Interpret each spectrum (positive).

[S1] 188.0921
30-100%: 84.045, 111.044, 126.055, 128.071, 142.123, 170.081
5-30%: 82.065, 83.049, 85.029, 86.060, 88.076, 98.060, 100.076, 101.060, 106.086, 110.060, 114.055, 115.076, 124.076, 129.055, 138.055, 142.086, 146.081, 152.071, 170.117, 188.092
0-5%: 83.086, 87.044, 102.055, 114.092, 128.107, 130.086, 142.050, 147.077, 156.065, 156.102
Peaks explained: 128.071 C6H10NO2+, 126.055 C6H8NO2+, 84.045 C4H6NO+. The ion is C8H14NO4+. Estimated probability 1.00. tR 1.0 min.

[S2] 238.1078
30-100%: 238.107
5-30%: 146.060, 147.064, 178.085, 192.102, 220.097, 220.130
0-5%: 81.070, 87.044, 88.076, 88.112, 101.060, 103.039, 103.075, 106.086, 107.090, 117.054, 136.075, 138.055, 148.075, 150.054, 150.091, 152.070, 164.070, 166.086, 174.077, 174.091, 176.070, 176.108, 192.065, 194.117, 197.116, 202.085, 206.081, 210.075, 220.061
Peaks explained: 220.097 C12H14NO3+, 192.102 C11H14NO2+. The ion is C12H16NO4+. Estimated probability 1.00. tR 1.1 min.

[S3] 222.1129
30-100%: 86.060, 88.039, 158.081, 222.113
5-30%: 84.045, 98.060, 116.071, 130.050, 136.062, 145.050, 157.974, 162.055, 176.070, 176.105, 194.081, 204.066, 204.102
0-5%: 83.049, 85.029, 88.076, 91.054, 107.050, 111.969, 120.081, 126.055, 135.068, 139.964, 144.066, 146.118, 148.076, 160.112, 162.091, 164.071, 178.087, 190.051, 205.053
The ion is C12H16NO3+. Estimated probability 0.99. tR 1.2 min.

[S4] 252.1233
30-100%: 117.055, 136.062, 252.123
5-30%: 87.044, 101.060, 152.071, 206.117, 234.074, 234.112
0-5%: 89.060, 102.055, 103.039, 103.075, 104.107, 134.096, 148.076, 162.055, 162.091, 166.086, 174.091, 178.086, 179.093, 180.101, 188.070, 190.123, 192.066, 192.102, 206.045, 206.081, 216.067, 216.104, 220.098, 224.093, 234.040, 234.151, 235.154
Assigned ions: 234.112 C13H16NO3+, 206.117 C12H16NO2+, 117.055 C5H9O3+, 87.044 C4H7O2+. The ion is C13H18NO4+. Estimated probability 0.99. tR 1.2 min.

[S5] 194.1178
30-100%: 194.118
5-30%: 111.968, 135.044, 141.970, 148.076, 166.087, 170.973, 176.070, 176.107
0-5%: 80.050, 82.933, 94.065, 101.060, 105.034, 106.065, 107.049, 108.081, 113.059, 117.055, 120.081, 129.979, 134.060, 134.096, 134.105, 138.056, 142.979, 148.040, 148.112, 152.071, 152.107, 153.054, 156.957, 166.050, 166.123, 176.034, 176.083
The ion is C11H16NO2+. Estimated probability 0.99. tR 1.3 min.

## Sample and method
Source given for the study: environmental samples
MS platform: Q Exactive
Sample: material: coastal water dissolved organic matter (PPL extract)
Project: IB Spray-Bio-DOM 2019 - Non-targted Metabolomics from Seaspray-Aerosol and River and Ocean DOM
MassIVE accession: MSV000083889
